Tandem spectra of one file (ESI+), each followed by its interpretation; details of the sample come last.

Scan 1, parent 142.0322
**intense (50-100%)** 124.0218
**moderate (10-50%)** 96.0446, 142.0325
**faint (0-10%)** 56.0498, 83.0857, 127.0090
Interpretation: Composition C6H8NOS+; not identified further. Elutes at 483 s.
Assigned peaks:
142.0325 = C6H8NOS+ precursor
124.0218 = C6H6NS+ (H2O lost)
96.0446 = C5H6NO+ (CH2S lost)
56.0498 = C3H6N+ (C3H2OS lost)

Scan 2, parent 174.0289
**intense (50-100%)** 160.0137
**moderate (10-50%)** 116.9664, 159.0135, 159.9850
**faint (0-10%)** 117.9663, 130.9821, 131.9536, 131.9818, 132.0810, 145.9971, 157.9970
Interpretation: No annotation. Elutes at 236 s.

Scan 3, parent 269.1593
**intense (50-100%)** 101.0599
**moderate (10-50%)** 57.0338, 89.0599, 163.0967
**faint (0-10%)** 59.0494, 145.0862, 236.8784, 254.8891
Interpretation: Ion C11H25O7+, likely [M+H]+ of C11H24O7; structure open. Elutes at 535 s.
Candidates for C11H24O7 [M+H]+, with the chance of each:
1,3-bis[2-(2-hydroxyethoxy)ethoxy]propan-2-ol, OCCOCCOCC(O)COCCOCCO, p=21%
2-[2-[2,3-bis(2-hydroxyethoxy)propoxy]ethoxy]ethanol, OCCOCCOCC(COCCO)OCCO, p=9%
2-[2-[1,3-bis(2-hydroxyethoxy)propan-2-yloxy]ethoxy]ethanol, OCCOCCOC(COCCO)COCCO, p=7%
OCCOCCOCC(CO)OCCOCCO (in silico), p=3%
something else, p=60%
Assigned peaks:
163.0967 = C7H15O4+
145.0862 = C7H13O3+
101.0599 = C5H9O2+
89.0599 = C4H9O2+
59.0494 = C3H7O+
57.0338 = C3H5O+

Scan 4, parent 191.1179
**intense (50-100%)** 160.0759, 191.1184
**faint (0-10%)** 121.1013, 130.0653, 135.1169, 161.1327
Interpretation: Ion C11H15N2O+, likely [M+H]+ of C11H14N2O; structure open. Elutes at 422 s.
Candidates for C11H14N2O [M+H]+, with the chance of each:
N-Methylserotonin, CNCCc1c[nH]c2ccc(O)cc12, p=21%
alline, CN1CCC2(O)c3ccccc3NC12, p=5%
something else, p=74%
Assigned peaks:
191.1184 = C11H15N2O+ precursor
160.0759 = C10H10NO+ (CH5N lost)
135.1169 = C10H15+ (CN2O lost)
130.0653 = C9H8N+ (C2H7NO lost)
121.1013 = C9H13+ (C2H2N2O lost)

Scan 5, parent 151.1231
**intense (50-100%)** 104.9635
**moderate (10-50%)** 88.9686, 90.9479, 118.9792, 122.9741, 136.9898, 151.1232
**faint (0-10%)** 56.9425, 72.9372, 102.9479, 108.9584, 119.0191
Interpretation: Unassigned. Elutes at 457 s.

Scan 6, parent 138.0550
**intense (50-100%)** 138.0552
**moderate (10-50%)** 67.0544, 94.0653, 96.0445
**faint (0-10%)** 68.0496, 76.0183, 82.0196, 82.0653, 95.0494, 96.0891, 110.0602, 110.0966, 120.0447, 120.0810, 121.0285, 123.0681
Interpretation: Composition C7H8NO2+; not identified further. Elutes at 196 s.
Assigned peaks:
138.0552 = C7H8NO2+ precursor
121.0285 = C7H5O2+ (NH3 lost)
120.0447 = C7H6NO+ (H2O lost)
110.0602 = C6H8NO+ (CO lost)
96.0445 = C5H6NO+ (C2H2O lost)
95.0494 = C6H7O+ (HNCO lost)
94.0653 = C6H8N+ (CO2 lost)
82.0653 = C5H8N+ (C2O2 lost)
68.0496 = C4H6N+ (C3H2O2 lost)
67.0544 = C5H7+ (C2HNO2 lost)

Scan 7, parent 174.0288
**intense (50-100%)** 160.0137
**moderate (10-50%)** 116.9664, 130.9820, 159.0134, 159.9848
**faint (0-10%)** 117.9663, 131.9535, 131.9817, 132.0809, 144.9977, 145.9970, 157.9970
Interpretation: No confident match or formula. Elutes at 268 s.

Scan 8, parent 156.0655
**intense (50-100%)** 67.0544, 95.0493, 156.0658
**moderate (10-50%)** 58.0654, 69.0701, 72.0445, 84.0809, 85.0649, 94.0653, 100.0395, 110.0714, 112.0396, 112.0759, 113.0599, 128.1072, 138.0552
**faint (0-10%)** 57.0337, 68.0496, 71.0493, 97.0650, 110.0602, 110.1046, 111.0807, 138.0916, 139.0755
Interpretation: No confident match or formula. Elutes at 314 s.

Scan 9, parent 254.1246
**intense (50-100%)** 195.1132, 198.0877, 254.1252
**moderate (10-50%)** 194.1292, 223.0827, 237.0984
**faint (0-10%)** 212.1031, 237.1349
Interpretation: Ion C10H16N5O3+, likely [M+H]+ of C10H15N5O3; structure open. Elutes at 245 s.
Assigned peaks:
254.1252 = C10H16N5O3+ precursor
237.0984 = C10H13N4O3+ (NH3 lost)
223.0827 = C9H11N4O3+ (CH5N lost)
212.1031 = C9H14N3O3+ (CH2N2 lost)
198.0877 = C8H12N3O3+ (C2H4N2 lost)

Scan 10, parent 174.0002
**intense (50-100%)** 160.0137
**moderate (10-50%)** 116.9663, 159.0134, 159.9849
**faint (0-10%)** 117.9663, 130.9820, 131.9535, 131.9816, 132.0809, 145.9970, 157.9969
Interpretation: No annotation. Elutes at 241 s.

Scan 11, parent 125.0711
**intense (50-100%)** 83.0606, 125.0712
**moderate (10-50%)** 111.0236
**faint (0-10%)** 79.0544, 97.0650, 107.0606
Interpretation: Ion C6H9N2O+, likely [M+H]+ of C6H8N2O; structure open. Elutes at 175 s.
Candidates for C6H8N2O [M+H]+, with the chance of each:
1-(1-methylimidazol-2-yl)ethanone, CC(=O)c1nccn1C, p=6%
1-(1,4-dihydropyrazin-2-yl)ethanone, CC(=O)C1=CNC=CN1, p=3%
1-(4-methyl-4H-pyrazol-3-yl)ethanone, CC(=O)C1=NN=CC1C, p=3%
something else, p=88%
Assigned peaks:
125.0712 = C6H9N2O+ precursor
107.0606 = C6H7N2+ (H2O lost)
83.0606 = C4H7N2+ (C2H2O lost)

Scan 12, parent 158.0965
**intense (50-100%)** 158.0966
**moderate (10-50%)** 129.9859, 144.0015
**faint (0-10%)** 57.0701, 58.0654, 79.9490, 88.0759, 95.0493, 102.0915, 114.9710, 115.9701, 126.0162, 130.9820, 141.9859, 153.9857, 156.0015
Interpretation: Unknown. Elutes at 256 s.

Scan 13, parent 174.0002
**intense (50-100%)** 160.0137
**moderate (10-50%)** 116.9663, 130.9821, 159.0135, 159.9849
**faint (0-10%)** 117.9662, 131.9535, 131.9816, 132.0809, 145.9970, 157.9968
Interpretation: Not annotated. Elutes at 356 s.

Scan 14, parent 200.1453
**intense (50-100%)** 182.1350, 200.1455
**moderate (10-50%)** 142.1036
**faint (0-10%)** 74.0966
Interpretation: Unknown. Elutes at 269 s.

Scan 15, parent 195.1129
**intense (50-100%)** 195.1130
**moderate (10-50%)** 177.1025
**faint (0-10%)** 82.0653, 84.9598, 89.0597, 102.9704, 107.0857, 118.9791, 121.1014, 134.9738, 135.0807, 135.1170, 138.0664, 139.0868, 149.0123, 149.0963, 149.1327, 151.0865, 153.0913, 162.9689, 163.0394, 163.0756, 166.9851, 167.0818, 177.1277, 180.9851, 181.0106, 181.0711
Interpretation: Composition C10H15N2O2+; not identified further. Elutes at 499 s.
Assigned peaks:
195.1130 = C10H15N2O2+ precursor
177.1025 = C10H13N2O+ (H2O lost)
167.0818 = C8H11N2O2+ (C2H4 lost)
151.0865 = C8H11N2O+ (C2H4O lost)
139.0868 = C7H11N2O+ (C3H4O lost)
135.0807 = C9H11O+ (CH4N2O lost)
121.1014 = C9H13+ (CH2N2O2 lost)
107.0857 = C8H11+ (C2H4N2O2 lost)
82.0653 = C5H8N+

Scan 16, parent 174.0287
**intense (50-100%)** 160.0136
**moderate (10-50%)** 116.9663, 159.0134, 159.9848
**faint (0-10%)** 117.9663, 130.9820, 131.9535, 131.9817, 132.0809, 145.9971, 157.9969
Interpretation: No annotation. Elutes at 435 s.

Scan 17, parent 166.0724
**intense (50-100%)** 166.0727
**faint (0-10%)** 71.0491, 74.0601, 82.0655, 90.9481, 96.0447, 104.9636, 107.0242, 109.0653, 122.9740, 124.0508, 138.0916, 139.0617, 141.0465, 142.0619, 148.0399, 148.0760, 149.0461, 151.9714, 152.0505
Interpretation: Ion C6H8N5O+, likely [M+H]+ of C6H7N5O; structure open. Elutes at 270 s.
Candidates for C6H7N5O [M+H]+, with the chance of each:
7-MeG, Cn1cnc2nc(N)nc(O)c21, p=39%
2-Pyrazinoylguanidine, NC(N)=NC(=O)c1cnccn1, p=10%
2-amino-9-methyl-5H-purin-6-one, CN1C=NC2C(=O)N=C(N)N=C21, p=10%
something else, p=41%
Assigned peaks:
166.0727 = C6H8N5O+ precursor
149.0461 = C6H5N4O+ (NH3 lost)
139.0617 = C5H7N4O+ (HCN lost)
124.0508 = C5H6N3O+ (CH2N2 lost)
107.0242 = C5H3N2O+ (CH5N3 lost)

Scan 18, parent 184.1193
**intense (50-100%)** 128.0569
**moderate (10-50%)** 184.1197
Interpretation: Ion C7H14N5O+, likely [M+H]+ of C7H13N5O; structure open. Likely class: Triazines. Elutes at 541 s.
Candidates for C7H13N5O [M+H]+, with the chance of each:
Terbutylazine-desethyl-2-hydroxy, CC(C)(C)Nc1nc(N)nc(O)n1, p=30%
something else, p=70%

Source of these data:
Mass spectrometer: Q Exactive HF
This injection: extract: solid-phase extraction (HLB disk), acetonitrile/water 10:90; material: river surface water; method: LC-HRMS Q Exactive HF, positive mode; setting: river, Luxembourg monitoring
Dataset: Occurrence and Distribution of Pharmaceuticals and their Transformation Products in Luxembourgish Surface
